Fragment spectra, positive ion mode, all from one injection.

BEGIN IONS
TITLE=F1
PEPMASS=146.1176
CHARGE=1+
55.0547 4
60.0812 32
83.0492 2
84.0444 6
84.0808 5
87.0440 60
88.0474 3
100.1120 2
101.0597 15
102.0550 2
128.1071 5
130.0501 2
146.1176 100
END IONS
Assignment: Ion formula C7H16NO2+; adduct and structure open. (p = 1.00). Elutes at 15 s.
Peak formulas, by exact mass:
  m/z 55.0547 C4H7+ loss of C3H9NO2
  m/z 60.0812 C3H10N+ loss of C4H6O2
  m/z 84.0444 C4H6NO+ loss of C3H10O
  m/z 84.0808 C5H10N+ loss of C2H6O2
  m/z 87.0440 C4H7O2+ loss of C3H9N
  m/z 101.0597 C5H9O2+ loss of C2H7N
  m/z 128.1071 C7H14NO+ loss of H2O
  m/z 146.1176 precursor

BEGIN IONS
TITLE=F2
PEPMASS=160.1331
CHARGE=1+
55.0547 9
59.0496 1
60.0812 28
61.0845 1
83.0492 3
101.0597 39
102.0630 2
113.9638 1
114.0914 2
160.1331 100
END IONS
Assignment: Ion formula C8H18NO2+; adduct and structure open. (p = 1.00). Elutes at 16 s.
Peak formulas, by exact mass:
  m/z 55.0547 C4H7+
  m/z 60.0812 C3H10N+
  m/z 83.0492 C5H7O+ loss of C3H11NO
  m/z 101.0597 C5H9O2+ loss of C3H9N
  m/z 114.0914 C6H12NO+ loss of C2H6O
  m/z 160.1331 precursor

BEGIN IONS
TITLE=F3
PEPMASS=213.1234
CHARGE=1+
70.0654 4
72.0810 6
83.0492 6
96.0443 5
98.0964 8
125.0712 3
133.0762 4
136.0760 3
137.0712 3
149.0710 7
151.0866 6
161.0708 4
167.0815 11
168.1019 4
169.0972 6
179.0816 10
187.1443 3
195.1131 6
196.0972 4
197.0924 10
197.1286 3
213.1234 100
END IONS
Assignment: Ion formula C10H17N2O3+; adduct and structure open. (p = 0.92). Elutes at 19 s.
Peak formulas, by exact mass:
  m/z 70.0654 C4H8N+
  m/z 72.0810 C4H10N+
  m/z 83.0492 C5H7O+
  m/z 96.0443 C5H6NO+
  m/z 98.0964 C6H12N+
  m/z 125.0712 C6H9N2O+ loss of C4H8O2
  m/z 133.0762 C8H9N2+ loss of C2H8O3
  m/z 136.0760 C8H10NO+ loss of C2H7NO2
  m/z 137.0712 C7H9N2O+ loss of C3H8O2
  m/z 149.0710 C8H9N2O+ loss of C2H8O2
  m/z 151.0866 C8H11N2O+ loss of C2H6O2
  m/z 161.0708 C9H9N2O+ loss of CH8O2
  m/z 167.0815 C8H11N2O2+ loss of C2H6O
  m/z 168.1019 C9H14NO2+ loss of CH3NO
  m/z 169.0972 C8H13N2O2+ loss of C2H4O
  m/z 179.0816 C9H11N2O2+ loss of CH6O
  m/z 195.1131 C10H15N2O2+ loss of H2O
  m/z 196.0972 C10H14NO3+ loss of NH3
  m/z 197.0924 C9H13N2O3+ loss of CH4
  m/z 213.1234 precursor

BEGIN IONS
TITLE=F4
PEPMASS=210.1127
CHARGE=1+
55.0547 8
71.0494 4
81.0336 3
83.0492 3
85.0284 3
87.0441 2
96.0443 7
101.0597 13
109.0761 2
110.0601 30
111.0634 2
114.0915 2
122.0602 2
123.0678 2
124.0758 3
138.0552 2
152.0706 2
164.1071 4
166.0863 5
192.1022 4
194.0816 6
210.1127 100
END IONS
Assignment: Ion formula C11H16NO3+; adduct and structure open. (p = 0.99). Elutes at 19 s.
Peak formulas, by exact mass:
  m/z 55.0547 C4H7+
  m/z 71.0494 C4H7O+
  m/z 81.0336 C5H5O+
  m/z 83.0492 C5H7O+
  m/z 85.0284 C4H5O2+
  m/z 87.0441 C4H7O2+
  m/z 96.0443 C5H6NO+
  m/z 101.0597 C5H9O2+
  m/z 110.0601 C6H8NO+
  m/z 114.0915 C6H12NO+ loss of C5H4O2
  m/z 122.0602 C7H8NO+ loss of C4H8O2
  m/z 124.0758 C7H10NO+ loss of C4H6O2
  m/z 138.0552 C7H8NO2+ loss of C4H8O
  m/z 152.0706 C8H10NO2+ loss of C3H6O
  m/z 164.1071 C10H14NO+ loss of CH2O2
  m/z 166.0863 C9H12NO2+ loss of C2H4O
  m/z 192.1022 C11H14NO2+ loss of H2O
  m/z 194.0816 C10H12NO3+ loss of CH4
  m/z 210.1127 precursor

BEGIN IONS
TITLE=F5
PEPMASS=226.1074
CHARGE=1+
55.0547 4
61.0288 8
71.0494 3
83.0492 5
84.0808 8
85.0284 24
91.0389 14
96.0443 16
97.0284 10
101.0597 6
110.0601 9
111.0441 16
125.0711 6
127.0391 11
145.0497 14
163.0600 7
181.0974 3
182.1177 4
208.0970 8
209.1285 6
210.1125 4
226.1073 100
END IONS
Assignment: Level 4: C11H15NO4 | [M+H]+. Elutes at 19 s.
Peak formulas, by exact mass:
  m/z 55.0547 C4H7+
  m/z 61.0288 C2H5O2+
  m/z 71.0494 C4H7O+
  m/z 83.0492 C5H7O+
  m/z 84.0808 C5H10N+
  m/z 85.0284 C4H5O2+
  m/z 91.0389 C3H7O3+
  m/z 96.0443 C5H6NO+
  m/z 97.0284 C5H5O2+
  m/z 101.0597 C5H9O2+
  m/z 110.0601 C6H8NO+
  m/z 111.0441 C6H7O2+
  m/z 127.0391 C6H7O3+ loss of C5H9NO
  m/z 145.0497 C6H9O4+ loss of C5H7N
  m/z 182.1177 C10H16NO2+ loss of CO2
  m/z 208.0970 C11H14NO3+ loss of H2O
  m/z 226.1073 precursor

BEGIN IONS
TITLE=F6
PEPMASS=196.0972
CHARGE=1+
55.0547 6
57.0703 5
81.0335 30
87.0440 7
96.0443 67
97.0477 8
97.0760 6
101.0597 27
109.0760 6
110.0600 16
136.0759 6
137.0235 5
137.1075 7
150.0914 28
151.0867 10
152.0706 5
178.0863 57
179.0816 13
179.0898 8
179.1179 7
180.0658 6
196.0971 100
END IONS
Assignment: Ion formula C10H14NO3+; adduct and structure open. (p = 0.99). Elutes at 28 s.
Peak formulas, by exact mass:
  m/z 55.0547 C4H7+
  m/z 57.0703 C4H9+
  m/z 81.0335 C5H5O+
  m/z 87.0440 C4H7O2+
  m/z 96.0443 C5H6NO+
  m/z 101.0597 C5H9O2+ loss of C5H5NO
  m/z 110.0600 C6H8NO+ loss of C4H6O2
  m/z 136.0759 C8H10NO+ loss of C2H4O2
  m/z 137.0235 C7H5O3+ loss of C3H9N
  m/z 150.0914 C9H12NO+ loss of CH2O2
  m/z 152.0706 C8H10NO2+ loss of C2H4O
  m/z 178.0863 C10H12NO2+ loss of H2O
  m/z 180.0658 C9H10NO3+ loss of CH4
  m/z 196.0971 precursor

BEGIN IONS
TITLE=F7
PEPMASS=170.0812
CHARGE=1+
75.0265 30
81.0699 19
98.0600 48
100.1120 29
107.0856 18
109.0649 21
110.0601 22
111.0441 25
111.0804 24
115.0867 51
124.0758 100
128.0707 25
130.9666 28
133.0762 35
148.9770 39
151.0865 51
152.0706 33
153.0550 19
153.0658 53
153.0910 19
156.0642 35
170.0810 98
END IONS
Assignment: Ion formula C8H12NO3+; adduct and structure open. May be an in-source fragment. (p = 1.00). Elutes at 29 s.
Peak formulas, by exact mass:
  m/z 81.0699 C6H9+ loss of C2H3NO3
  m/z 98.0600 C5H8NO+ loss of C3H4O2
  m/z 109.0649 C7H9O+ loss of CH3NO2
  m/z 110.0601 C6H8NO+ loss of C2H4O2
  m/z 111.0441 C6H7O2+ loss of C2H5NO
  m/z 111.0804 C7H11O+ loss of CHNO2
  m/z 124.0758 C7H10NO+ loss of CH2O2
  m/z 128.0707 C6H10NO2+ loss of C2H2O
  m/z 152.0706 C8H10NO2+ loss of H2O
  m/z 153.0550 C8H9O3+ loss of NH3
  m/z 170.0810 precursor

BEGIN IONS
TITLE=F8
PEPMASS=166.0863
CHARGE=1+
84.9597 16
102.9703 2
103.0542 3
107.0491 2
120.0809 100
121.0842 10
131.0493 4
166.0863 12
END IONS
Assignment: Ion formula C9H12NO2+; adduct and structure open. (p = 1.00). Elutes at 30 s.
Peak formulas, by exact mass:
  m/z 120.0809 C8H10N+ loss of CH2O2
  m/z 166.0863 precursor

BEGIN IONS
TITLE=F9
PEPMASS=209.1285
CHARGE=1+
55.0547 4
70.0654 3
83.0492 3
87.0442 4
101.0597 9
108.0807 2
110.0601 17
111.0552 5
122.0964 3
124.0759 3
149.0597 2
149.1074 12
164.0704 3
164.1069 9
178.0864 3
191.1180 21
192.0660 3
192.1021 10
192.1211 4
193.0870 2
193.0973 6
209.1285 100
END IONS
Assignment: Ion formula probably C11H17N2O2+. (p = 0.76). Elutes at 40 s.
Peak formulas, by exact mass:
  m/z 55.0547 C4H7+
  m/z 70.0654 C4H8N+
  m/z 83.0492 C5H7O+
  m/z 87.0442 C4H7O2+
  m/z 101.0597 C5H9O2+
  m/z 108.0807 C7H10N+
  m/z 110.0601 C6H8NO+ loss of C5H9NO
  m/z 111.0552 C5H7N2O+ loss of C6H10O
  m/z 122.0964 C8H12N+ loss of C3H5NO2
  m/z 124.0759 C7H10NO+ loss of C4H7NO
  m/z 149.0597 C9H9O2+ loss of C2H8N2
  m/z 149.1074 C9H13N2+ loss of C2H4O2
  m/z 164.0704 C9H10NO2+ loss of C2H7N
  m/z 164.1069 C10H14NO+ loss of CH3NO
  m/z 178.0864 C10H12NO2+ loss of CH5N
  m/z 191.1180 C11H15N2O+ loss of H2O
  m/z 192.1021 C11H14NO2+ loss of NH3
  m/z 193.0973 C10H13N2O2+ loss of CH4
  m/z 209.1285 precursor

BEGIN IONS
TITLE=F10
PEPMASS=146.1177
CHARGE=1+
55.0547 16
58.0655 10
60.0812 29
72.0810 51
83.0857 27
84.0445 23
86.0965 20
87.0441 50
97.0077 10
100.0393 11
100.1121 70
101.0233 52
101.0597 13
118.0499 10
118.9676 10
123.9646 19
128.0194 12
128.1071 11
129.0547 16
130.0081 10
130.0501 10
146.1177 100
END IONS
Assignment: Ion formula C7H16NO2+; adduct and structure open. (p = 1.00). Elutes at 42 s.
Peak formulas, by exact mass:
  m/z 55.0547 C4H7+ loss of C3H9NO2
  m/z 58.0655 C3H8N+ loss of C4H8O2
  m/z 60.0812 C3H10N+ loss of C4H6O2
  m/z 72.0810 C4H10N+ loss of C3H6O2
  m/z 83.0857 C6H11+ loss of CH5NO2
  m/z 84.0445 C4H6NO+ loss of C3H10O
  m/z 86.0965 C5H12N+ loss of C2H4O2
  m/z 87.0441 C4H7O2+ loss of C3H9N
  m/z 100.1121 C6H14N+ loss of CH2O2
  m/z 101.0597 C5H9O2+ loss of C2H7N
  m/z 128.1071 C7H14NO+ loss of H2O
  m/z 146.1177 precursor

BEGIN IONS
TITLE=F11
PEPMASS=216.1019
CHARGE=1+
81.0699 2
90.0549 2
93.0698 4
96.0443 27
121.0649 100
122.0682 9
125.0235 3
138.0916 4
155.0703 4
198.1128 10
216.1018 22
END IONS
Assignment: Ion formula probably C13H14NO2+. (p = 0.80). Elutes at 44 s.
Peak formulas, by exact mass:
  m/z 96.0443 C5H6NO+
  m/z 121.0649 C8H9O+ loss of C5H5NO
  m/z 216.1018 precursor

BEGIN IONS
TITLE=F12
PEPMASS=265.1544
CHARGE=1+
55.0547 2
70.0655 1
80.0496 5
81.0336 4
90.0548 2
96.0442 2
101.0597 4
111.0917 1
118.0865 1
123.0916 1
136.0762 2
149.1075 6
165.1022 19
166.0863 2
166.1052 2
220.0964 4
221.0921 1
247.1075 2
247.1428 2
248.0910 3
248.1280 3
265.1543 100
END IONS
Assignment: Ion formula C14H21N2O3+; adduct and structure open. (p = 0.98). Elutes at 47 s.
Peak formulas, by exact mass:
  m/z 55.0547 C4H7+
  m/z 70.0655 C4H8N+
  m/z 80.0496 C5H6N+
  m/z 81.0336 C5H5O+
  m/z 90.0548 C3H8NO2+
  m/z 96.0442 C5H6NO+
  m/z 101.0597 C5H9O2+
  m/z 111.0917 C6H11N2+
  m/z 118.0865 C5H12NO2+
  m/z 123.0916 C7H11N2+
  m/z 136.0762 C8H10NO+
  m/z 149.1075 C9H13N2+
  m/z 165.1022 C9H13N2O+
  m/z 166.0863 C9H12NO2+ loss of C5H9NO
  m/z 220.0964 C12H14NO3+ loss of C2H7N
  m/z 221.0921 C11H13N2O3+ loss of C3H8
  m/z 248.1280 C14H18NO3+ loss of NH3
  m/z 265.1543 precursor

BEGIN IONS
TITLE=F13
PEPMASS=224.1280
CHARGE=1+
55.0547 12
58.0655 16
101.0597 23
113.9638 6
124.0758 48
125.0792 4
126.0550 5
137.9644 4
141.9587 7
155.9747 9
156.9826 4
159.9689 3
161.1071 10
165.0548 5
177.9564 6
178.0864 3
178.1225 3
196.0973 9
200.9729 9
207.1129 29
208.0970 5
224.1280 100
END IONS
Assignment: Ion formula C12H18NO3+; adduct and structure open. (p = 0.99). Elutes at 60 s.
Peak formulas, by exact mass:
  m/z 55.0547 C4H7+
  m/z 58.0655 C3H8N+
  m/z 101.0597 C5H9O2+
  m/z 124.0758 C7H10NO+
  m/z 126.0550 C6H8NO2+ loss of C6H10O
  m/z 165.0548 C9H9O3+ loss of C3H9N
  m/z 178.0864 C10H12NO2+ loss of C2H6O
  m/z 178.1225 C11H16NO+ loss of CH2O2
  m/z 196.0973 C10H14NO3+ loss of C2H4
  m/z 208.0970 C11H14NO3+ loss of CH4
  m/z 224.1280 precursor

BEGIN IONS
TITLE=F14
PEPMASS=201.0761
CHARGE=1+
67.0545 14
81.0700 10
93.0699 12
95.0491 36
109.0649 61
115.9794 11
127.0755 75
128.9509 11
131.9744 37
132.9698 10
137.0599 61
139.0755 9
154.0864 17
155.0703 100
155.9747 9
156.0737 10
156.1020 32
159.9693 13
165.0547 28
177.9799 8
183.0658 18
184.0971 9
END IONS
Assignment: Ion formula C9H13O5+; adduct and structure open. (p = 0.99). Elutes at 60 s.
Peak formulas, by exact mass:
  m/z 67.0545 C5H7+
  m/z 81.0700 C6H9+
  m/z 93.0699 C7H9+
  m/z 95.0491 C6H7O+
  m/z 109.0649 C7H9O+ loss of C2H4O4
  m/z 127.0755 C7H11O2+ loss of C2H2O3
  m/z 137.0599 C8H9O2+ loss of CH2O2 + H2O
  m/z 139.0755 C8H11O2+ loss of CH2O3
  m/z 155.0703 C8H11O3+ loss of CH2O2
  m/z 165.0547 C9H9O3+ loss of 2 H2O
  m/z 183.0658 C9H11O4+ loss of H2O

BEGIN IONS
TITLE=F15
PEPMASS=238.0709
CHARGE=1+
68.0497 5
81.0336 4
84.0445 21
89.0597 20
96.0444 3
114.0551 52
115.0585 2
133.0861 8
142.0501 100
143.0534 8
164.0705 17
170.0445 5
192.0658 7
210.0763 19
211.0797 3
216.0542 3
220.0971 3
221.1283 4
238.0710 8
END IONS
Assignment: Ion formula C11H12NO5+; adduct and structure open. Likely class: Carboxylic acids and derivatives. (p = 1.00). Elutes at 63 s.
Peak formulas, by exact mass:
  m/z 68.0497 C4H6N+
  m/z 84.0445 C4H6NO+
  m/z 114.0551 C5H8NO2+
  m/z 142.0501 C6H8NO3+ loss of C5H4O2
  m/z 164.0705 C9H10NO2+ loss of C2H2O3
  m/z 170.0445 C7H8NO4+ loss of C4H4O
  m/z 192.0658 C10H10NO3+ loss of CH2O2
  m/z 210.0763 C10H12NO4+ loss of CO
  m/z 238.0710 precursor

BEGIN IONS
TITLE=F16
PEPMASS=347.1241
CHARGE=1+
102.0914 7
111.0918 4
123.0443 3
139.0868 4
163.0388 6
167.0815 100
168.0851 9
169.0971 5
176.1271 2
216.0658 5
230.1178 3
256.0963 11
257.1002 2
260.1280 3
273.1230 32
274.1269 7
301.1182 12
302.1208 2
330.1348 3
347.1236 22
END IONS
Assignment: C17H19N2O6+; most likely C17H18N2O6 as [M+H]+. No structure assigned. (p = 0.95). Elutes at 65 s.
Peak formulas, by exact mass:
  m/z 102.0914 C5H12NO+
  m/z 163.0388 C9H7O3+
  m/z 167.0815 C8H11N2O2+
  m/z 169.0971 C8H13N2O2+
  m/z 216.0658 C12H10NO3+
  m/z 256.0963 C15H14NO3+ loss of C2H5NO3
  m/z 273.1230 C15H17N2O3+ loss of C2H2O3
  m/z 301.1182 C16H17N2O4+ loss of CH2O2
  m/z 347.1236 precursor

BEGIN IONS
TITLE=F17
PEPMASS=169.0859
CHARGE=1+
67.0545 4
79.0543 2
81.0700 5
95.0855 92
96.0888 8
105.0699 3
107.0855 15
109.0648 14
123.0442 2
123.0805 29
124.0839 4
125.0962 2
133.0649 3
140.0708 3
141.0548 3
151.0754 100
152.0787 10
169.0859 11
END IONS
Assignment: Ion formula C9H13O3+; adduct and structure open. (p = 1.00). Elutes at 67 s.
Peak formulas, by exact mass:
  m/z 81.0700 C6H9+ loss of C3H4O3
  m/z 95.0855 C7H11+ loss of C2H2O3
  m/z 107.0855 C8H11+ loss of CH2O3
  m/z 109.0648 C7H9O+ loss of C2H4O2
  m/z 123.0805 C8H11O+ loss of CH2O2
  m/z 151.0754 C9H11O2+ loss of H2O
  m/z 169.0859 precursor

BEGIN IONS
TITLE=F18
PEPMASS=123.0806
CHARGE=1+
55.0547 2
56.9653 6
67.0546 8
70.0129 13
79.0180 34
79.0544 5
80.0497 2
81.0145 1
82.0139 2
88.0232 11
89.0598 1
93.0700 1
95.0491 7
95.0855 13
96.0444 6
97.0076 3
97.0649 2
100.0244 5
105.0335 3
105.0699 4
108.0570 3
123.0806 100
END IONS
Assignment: C8H11O+; most likely C8H10O as [M+H]+. No structure assigned. (p = 0.93). Elutes at 71 s.
Peak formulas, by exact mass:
  m/z 55.0547 C4H7+ loss of C4H4O
  m/z 67.0546 C5H7+ loss of C3H4O
  m/z 79.0180 C5H3O+ loss of C3H8
  m/z 79.0544 C6H7+ loss of C2H4O
  m/z 93.0700 C7H9+ loss of CH2O
  m/z 95.0491 C6H7O+ loss of C2H4
  m/z 95.0855 C7H11+ loss of CO
  m/z 97.0649 C6H9O+ loss of C2H2
  m/z 105.0699 C8H9+ loss of H2O
  m/z 123.0806 precursor

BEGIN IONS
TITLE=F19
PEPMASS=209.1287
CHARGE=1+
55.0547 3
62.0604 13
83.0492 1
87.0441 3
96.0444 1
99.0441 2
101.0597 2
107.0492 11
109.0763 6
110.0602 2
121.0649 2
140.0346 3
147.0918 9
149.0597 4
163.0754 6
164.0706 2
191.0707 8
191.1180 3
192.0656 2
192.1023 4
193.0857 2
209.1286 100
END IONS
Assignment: Ion formula C11H17N2O2+; adduct and structure open. (p = 0.95). Elutes at 74 s.
Peak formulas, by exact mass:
  m/z 55.0547 C4H7+
  m/z 62.0604 C2H8NO+
  m/z 83.0492 C5H7O+
  m/z 87.0441 C4H7O2+
  m/z 96.0444 C5H6NO+
  m/z 99.0441 C5H7O2+
  m/z 101.0597 C5H9O2+
  m/z 107.0492 C7H7O+
  m/z 109.0763 C6H9N2+
  m/z 110.0602 C6H8NO+ loss of C5H9NO
  m/z 121.0649 C8H9O+ loss of C3H8N2O
  m/z 147.0918 C9H11N2+ loss of C2H6O2
  m/z 149.0597 C9H9O2+ loss of C2H8N2
  m/z 163.0754 C10H11O2+ loss of CH6N2
  m/z 164.0706 C9H10NO2+ loss of C2H7N
  m/z 191.1180 C11H15N2O+ loss of H2O
  m/z 192.1023 C11H14NO2+ loss of NH3
  m/z 209.1286 precursor

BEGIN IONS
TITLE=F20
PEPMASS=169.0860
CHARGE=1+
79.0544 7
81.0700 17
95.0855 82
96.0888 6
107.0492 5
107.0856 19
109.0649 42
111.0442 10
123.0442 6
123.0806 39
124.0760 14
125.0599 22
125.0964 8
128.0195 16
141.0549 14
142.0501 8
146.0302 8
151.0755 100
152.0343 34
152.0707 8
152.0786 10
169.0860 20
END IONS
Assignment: Ion formula C9H13O3+; adduct and structure open. (p = 1.00). Elutes at 78 s.
Peak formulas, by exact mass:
  m/z 79.0544 C6H7+ loss of C3H6O3
  m/z 81.0700 C6H9+ loss of C3H4O3
  m/z 95.0855 C7H11+ loss of C2H2O3
  m/z 107.0492 C7H7O+ loss of C2H6O2
  m/z 107.0856 C8H11+ loss of CH2O3
  m/z 109.0649 C7H9O+ loss of C2H4O2
  m/z 111.0442 C6H7O2+ loss of C3H6O
  m/z 123.0442 C7H7O2+ loss of C2H6O
  m/z 123.0806 C8H11O+ loss of CH2O2
  m/z 125.0599 C7H9O2+ loss of C2H4O
  m/z 125.0964 C8H13O+ loss of CO2
  m/z 141.0549 C7H9O3+ loss of C2H4
  m/z 151.0755 C9H11O2+ loss of H2O
  m/z 169.0860 precursor

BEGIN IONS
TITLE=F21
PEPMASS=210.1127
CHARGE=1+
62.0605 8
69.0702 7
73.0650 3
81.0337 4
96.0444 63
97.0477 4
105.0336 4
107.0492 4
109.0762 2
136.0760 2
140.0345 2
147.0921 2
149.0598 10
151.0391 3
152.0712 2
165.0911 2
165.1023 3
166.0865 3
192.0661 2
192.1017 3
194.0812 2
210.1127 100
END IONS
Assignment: Ion formula C11H16NO3+; adduct and structure open. (p = 0.98). Elutes at 79 s.
Peak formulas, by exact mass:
  m/z 62.0605 C2H8NO+
  m/z 69.0702 C5H9+
  m/z 73.0650 C4H9O+
  m/z 81.0337 C5H5O+
  m/z 96.0444 C5H6NO+
  m/z 105.0336 C7H5O+
  m/z 107.0492 C7H7O+
  m/z 149.0598 C9H9O2+ loss of C2H7NO
  m/z 151.0391 C8H7O3+ loss of C3H9N
  m/z 166.0865 C9H12NO2+ loss of C2H4O
  m/z 192.1017 C11H14NO2+ loss of H2O
  m/z 210.1127 precursor

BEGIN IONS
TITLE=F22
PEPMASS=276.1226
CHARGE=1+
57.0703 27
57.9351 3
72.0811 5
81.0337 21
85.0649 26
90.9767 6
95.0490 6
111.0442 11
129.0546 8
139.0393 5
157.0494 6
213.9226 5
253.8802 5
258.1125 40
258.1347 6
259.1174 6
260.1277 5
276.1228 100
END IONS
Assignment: Ion formula C15H18NO4+; adduct and structure open. (p = 0.99). Elutes at 80 s.
Peak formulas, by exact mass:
  m/z 57.0703 C4H9+
  m/z 72.0811 C4H10N+
  m/z 81.0337 C5H5O+
  m/z 85.0649 C5H9O+
  m/z 95.0490 C6H7O+
  m/z 111.0442 C6H7O2+
  m/z 129.0546 C6H9O3+
  m/z 139.0393 C7H7O3+
  m/z 157.0494 C7H9O4+
  m/z 258.1125 C15H16NO3+ loss of H2O
  m/z 276.1228 precursor

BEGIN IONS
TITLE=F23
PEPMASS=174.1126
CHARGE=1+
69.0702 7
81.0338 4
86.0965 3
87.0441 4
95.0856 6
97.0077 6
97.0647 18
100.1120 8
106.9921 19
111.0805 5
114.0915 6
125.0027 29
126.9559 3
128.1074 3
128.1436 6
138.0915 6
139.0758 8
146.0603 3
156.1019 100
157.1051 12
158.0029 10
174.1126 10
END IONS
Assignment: Ion formula C8H16NO3+; adduct and structure open. (p = 1.00). Elutes at 82 s.
Peak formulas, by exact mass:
  m/z 69.0702 C5H9+
  m/z 81.0338 C5H5O+ loss of C3H11NO2
  m/z 95.0856 C7H11+ loss of CH5NO3
  m/z 97.0647 C6H9O+ loss of C2H7NO2
  m/z 100.1120 C6H14N+ loss of C2H2O3
  m/z 111.0805 C7H11O+ loss of CH5NO2
  m/z 114.0915 C6H12NO+ loss of C2H4O2
  m/z 138.0915 C8H12NO+ loss of 2 H2O
  m/z 139.0758 C8H11O2+ loss of H2O + NH3
  m/z 156.1019 C8H14NO2+ loss of H2O
  m/z 174.1126 precursor

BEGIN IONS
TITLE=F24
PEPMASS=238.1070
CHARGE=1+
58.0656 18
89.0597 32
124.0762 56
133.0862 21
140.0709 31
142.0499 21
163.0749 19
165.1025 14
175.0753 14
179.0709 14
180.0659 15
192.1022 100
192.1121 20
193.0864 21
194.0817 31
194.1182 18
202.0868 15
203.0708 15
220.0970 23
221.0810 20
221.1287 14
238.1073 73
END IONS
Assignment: C12H16NO4+; most likely C12H15NO4 as [M+H]+. No structure assigned. (p = 0.87). Elutes at 82 s.
Ranked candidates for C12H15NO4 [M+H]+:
  Salsoline-1-carboxylate, COc1cc2c(cc1O)CCNC2(C)C(=O)O (0.10)
  CC1(C)NC(C(=O)O)Cc2cc(O)c(O)cc21 (0.05)
  2-amino-3-(2,2-dimethyl-1,3-benzodioxol-5-yl)propanoic acid, CC1(C)Oc2ccc(CC(N)C(=O)O)cc2O1 (0.03)
  not listed (0.82)
Peak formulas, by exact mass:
  m/z 58.0656 C3H8N+
  m/z 89.0597 C4H9O2+
  m/z 124.0762 C7H10NO+
  m/z 133.0862 C6H13O3+
  m/z 140.0709 C7H10NO2+ loss of C5H6O2
  m/z 142.0499 C6H8NO3+ loss of C6H8O
  m/z 163.0749 C10H11O2+ loss of C2H5NO2
  m/z 175.0753 C11H11O2+ loss of CH5NO2
  m/z 179.0709 C10H11O3+ loss of C2H5NO
  m/z 180.0659 C9H10NO3+ loss of C3H6O
  m/z 192.1022 C11H14NO2+ loss of CH2O2
  m/z 193.0864 C11H13O3+ loss of CH3NO
  m/z 194.0817 C10H12NO3+ loss of C2H4O
  m/z 194.1182 C11H16NO2+ loss of CO2
  m/z 202.0868 C12H12NO2+ loss of 2 H2O
  m/z 203.0708 C12H11O3+ loss of H2O + NH3
  m/z 220.0970 C12H14NO3+ loss of H2O
  m/z 221.0810 C12H13O4+ loss of NH3
  m/z 238.1073 precursor

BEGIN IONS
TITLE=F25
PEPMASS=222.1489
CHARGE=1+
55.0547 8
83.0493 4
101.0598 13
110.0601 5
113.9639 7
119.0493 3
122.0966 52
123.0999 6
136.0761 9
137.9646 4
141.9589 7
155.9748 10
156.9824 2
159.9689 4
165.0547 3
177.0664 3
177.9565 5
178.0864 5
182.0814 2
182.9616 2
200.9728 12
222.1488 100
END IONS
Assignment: Ion formula C13H20NO2+; adduct and structure open. (p = 0.98). Elutes at 82 s.
Peak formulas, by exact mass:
  m/z 55.0547 C4H7+
  m/z 83.0493 C5H7O+
  m/z 101.0598 C5H9O2+
  m/z 110.0601 C6H8NO+
  m/z 119.0493 C8H7O+
  m/z 122.0966 C8H12N+
  m/z 136.0761 C8H10NO+ loss of C5H10O
  m/z 178.0864 C10H12NO2+ loss of C3H8
  m/z 222.1488 precursor

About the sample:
Organism: Homo sapiens
MS platform: Q Exactive
Preparation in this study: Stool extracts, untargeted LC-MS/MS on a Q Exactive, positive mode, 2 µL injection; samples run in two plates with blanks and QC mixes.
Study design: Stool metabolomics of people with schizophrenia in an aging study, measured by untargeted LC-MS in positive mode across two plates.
Method: positive mode, Q Exactive
Clinical group: schizophrenia
Material: stool
Dataset: Schizophrenia and aging study
